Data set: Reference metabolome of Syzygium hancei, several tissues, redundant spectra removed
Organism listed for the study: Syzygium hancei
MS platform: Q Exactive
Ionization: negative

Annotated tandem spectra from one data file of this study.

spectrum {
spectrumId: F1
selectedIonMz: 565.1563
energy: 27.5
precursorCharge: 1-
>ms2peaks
1. '59.014': 454 C2H3O2-
2. '71.014': 344 C3H3O2-
3. '89.024': 551 C3H5O3-
4. '101.024': 252 C4H5O3-
5. '125.024': 997 C6H5O3-
6. '131.035': 237 C5H7O4-
7. '149.025': 153 C8H5O3-
8. '149.046': 544 C5H9O5-
9. '151.004': 324
10. '153.019': 243 C7H5O4-
11. '175.040': 161 C10H7O3-
12. '177.019': 226 C9H5O4-
13. '178.999': 192
14. '271.024': 157
15. '275.056': 195 C14H11O6-
16. '285.040': 637 C15H9O6-
17. '300.027': 325 C15H8O7-•
18. '303.051': 999 C15H11O7-
}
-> C26H29O14-; most likely C26H30O14 as [M-H]-. No structure assigned.

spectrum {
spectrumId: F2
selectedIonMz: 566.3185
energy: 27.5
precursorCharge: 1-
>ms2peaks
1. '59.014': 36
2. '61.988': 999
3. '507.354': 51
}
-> Formula only (level 4): ion C26H48NO12-; adduct uncertain.

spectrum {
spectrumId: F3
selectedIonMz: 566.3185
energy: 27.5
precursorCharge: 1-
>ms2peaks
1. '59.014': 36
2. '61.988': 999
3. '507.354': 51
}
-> The ion is best explained as C26H48NO12-.

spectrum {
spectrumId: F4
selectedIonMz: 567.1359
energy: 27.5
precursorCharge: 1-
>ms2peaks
1. '59.014': 185 C2H3O2-
2. '60.993': 177 CHO3-
3. '61.988': 290
4. '71.014': 162 C3H3O2-
5. '88.988': 999 C2HO4-
6. '96.960': 127
7. '107.014': 110
8. '123.009': 374
9. '125.025': 617 C6H5O3-
10. '139.004': 197
11. '140.012': 165 C6H4O4-•
12. '151.004': 295
13. '168.006': 226 C7H4O5-•
14. '169.014': 909 C7H5O5-
15. '211.025': 165 C9H7O6-
16. '271.046': 151 C11H11O8-
17. '313.057': 90 C13H13O9-
18. '477.140': 527 C23H25O11- (C2H2O4 lost)
}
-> Best ion formula, uncertain: C25H27O15-.

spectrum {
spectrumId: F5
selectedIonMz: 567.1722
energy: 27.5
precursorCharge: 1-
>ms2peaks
1. '59.014': 85 C2H3O2-
2. '61.988': 745
3. '71.014': 63 C3H3O2-
4. '85.029': 34
5. '89.024': 62 C3H5O3-
6. '99.009': 83 C4H3O3-
7. '107.014': 311
8. '113.024': 40 C5H5O3-
9. '116.929': 61
10. '118.927': 40
11. '123.009': 110
12. '125.025': 698 C6H5O3-
13. '135.045': 353 C8H7O2-
14. '139.004': 40
15. '151.004': 58
16. '169.014': 999 C7H5O5-
17. '179.035': 400 C9H7O4-
18. '567.170': 860 C26H31O14- (precursor)
}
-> The ion is C26H31O14-.

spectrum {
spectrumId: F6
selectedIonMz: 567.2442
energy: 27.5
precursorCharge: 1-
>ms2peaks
1. '59.014': 52 C2H3O2-
2. '61.988': 28
3. '71.014': 38 C3H3O2-
4. '96.960': 83
5. '107.014': 44
6. '111.009': 27 C5H3O3-
7. '123.009': 126
8. '125.024': 176 C6H5O3-
9. '135.045': 132 C8H7O2-
10. '139.004': 47
11. '140.012': 49 C6H4O4-•
12. '151.004': 86
13. '168.006': 73 C7H4O5-•
14. '169.014': 256 C7H5O5-
15. '179.035': 120 C9H7O4-
16. '211.025': 70 C9H7O6-
17. '271.046': 79 C11H11O8-
18. '567.245': 999 C28H39O12- (precursor)
}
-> The ion is C28H39O12-.

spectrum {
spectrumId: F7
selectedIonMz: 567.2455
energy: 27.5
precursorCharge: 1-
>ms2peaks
1. '59.014': 35 C2H3O2-
2. '61.988': 42
3. '71.014': 32 C3H3O2-
4. '96.960': 30
5. '101.025': 22 C4H5O3-
6. '107.014': 29
7. '111.009': 37 C5H3O3-
8. '123.009': 120
9. '125.025': 145 C6H5O3-
10. '136.988': 26
11. '139.004': 54
12. '140.012': 57 C6H4O4-•
13. '151.004': 81
14. '168.006': 122 C7H4O5-•
15. '169.014': 206 C7H5O5-
16. '211.025': 47 C9H7O6-
17. '271.046': 30 C11H11O8-
18. '567.245': 999 C28H39O12- (precursor)
}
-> The ion is C28H39O12-.

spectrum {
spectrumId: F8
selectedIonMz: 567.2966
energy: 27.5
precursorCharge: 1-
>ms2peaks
1. '123.009': 40
2. '125.025': 43 C6H5O3-
3. '137.025': 63 C7H5O3-
4. '203.035': 37
5. '357.208': 87 C22H29O4-
6. '369.207': 115 C23H29O4-
7. '395.223': 125 C25H31O4-
8. '503.242': 45
9. '507.236': 39
10. '519.239': 178 C31H35O7- (C2H8O lost)
11. '523.270': 71 C31H39O7- (C2H4O lost)
12. '549.286': 999 C33H41O7- (H2O lost)
13. '550.289': 112
14. '567.296': 659 C33H43O8- (precursor)
}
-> C33H43O8-; most likely C33H44O8 as [M-H]-. No structure assigned.

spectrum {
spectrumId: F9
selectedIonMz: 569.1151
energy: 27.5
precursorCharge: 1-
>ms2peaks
1. '71.014': 39 C3H3O2-
2. '107.014': 96
3. '108.022': 412 C6H4O2-•
4. '109.030': 155 C6H5O2-
5. '123.009': 33
6. '125.025': 318 C6H5O3-
7. '151.040': 32 C8H7O3-
8. '152.012': 795 C7H4O4-•
9. '153.018': 32
10. '163.040': 25
11. '169.014': 409 C7H5O5-
12. '211.025': 37 C9H7O6-
13. '241.072': 37 C11H13O6-
14. '271.045': 71 C11H11O8-
15. '313.082': 31
16. '417.104': 439 C17H21O12-
17. '525.125': 73 C23H25O14- (CO2 lost)
18. '569.113': 999 C24H25O16- (precursor)
}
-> C24H25O16-; most likely C24H26O16 as [M-H]-. No structure assigned.

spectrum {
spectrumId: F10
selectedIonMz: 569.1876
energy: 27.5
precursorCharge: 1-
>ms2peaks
1. '71.014': 33 C3H3O2-
2. '107.014': 54
3. '111.009': 40 C5H3O3-
4. '121.030': 32 C7H5O2-
5. '123.009': 149
6. '125.025': 186 C6H5O3-
7. '139.004': 60
8. '140.012': 52 C6H4O4-•
9. '151.004': 85
10. '166.064': 165 C9H10O3-•
11. '168.007': 69 C7H4O5-•
12. '169.014': 243 C7H5O5-
13. '181.087': 53 C10H13O3-
14. '211.025': 49 C9H7O6-
15. '225.040': 24 C10H9O6-
16. '316.023': 23
17. '521.203': 24
18. '569.188': 999 C26H33O14- (precursor)
}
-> C26H33O14-; most likely C26H34O14 as [M-H]-. No structure assigned.
Ranked candidates for C26H34O14 [M-H]-: COc1cc(CCCO)ccc1OC(CO)COC1OC(COC(=O)c2cc(O)c(O)c(O)c2)C(O)C(O)C1O (in silico) (0.15); none of these (0.85)

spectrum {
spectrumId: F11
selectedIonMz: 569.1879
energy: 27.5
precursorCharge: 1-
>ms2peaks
1. '71.014': 32 C3H3O2-
2. '107.014': 53
3. '111.009': 28 C5H3O3-
4. '121.030': 33 C7H5O2-
5. '123.009': 160
6. '125.025': 177 C6H5O3-
7. '139.004': 51
8. '140.012': 57 C6H4O4-•
9. '151.004': 79
10. '166.064': 144
11. '168.006': 72 C7H4O5-•
12. '169.014': 236 C7H5O5-
13. '181.087': 49
14. '183.030': 24 C8H7O5-
15. '211.025': 35 C9H7O6-
16. '225.040': 28
17. '387.093': 24
18. '569.188': 999 C26H33O14- (precursor)
}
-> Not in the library, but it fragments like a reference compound (CC(C)(O)C=C1C(=O)C(C)(C)C(=O)C(C)(C)C1(O)OC1OC(COC(=O)c2cc(O)c(O)c(O)c2)C(O)C(O)C1O) offset by -14.0157 = -CH2. That gives C26H34O14 ([M-H]-). The formula is firmer than the structure.

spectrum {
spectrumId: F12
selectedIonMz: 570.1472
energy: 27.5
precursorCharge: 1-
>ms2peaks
1. '59.014': 73 C2H3O2-
2. '61.988': 586
3. '71.014': 62 C3H3O2-
4. '107.014': 85
5. '111.009': 47 C5H3O3-
6. '123.009': 97
7. '125.025': 508 C6H5O3-
8. '135.045': 49 C8H7O2-
9. '140.012': 57
10. '151.004': 91
11. '163.041': 75 C9H7O3-
12. '168.006': 78
13. '169.014': 620 C7H5O5-
14. '178.064': 80
15. '299.991': 50
16. '313.057': 134 C13H13O9-
17. '507.151': 999
18. '508.154': 106
}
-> The ion is best explained as C24H28NO15-.
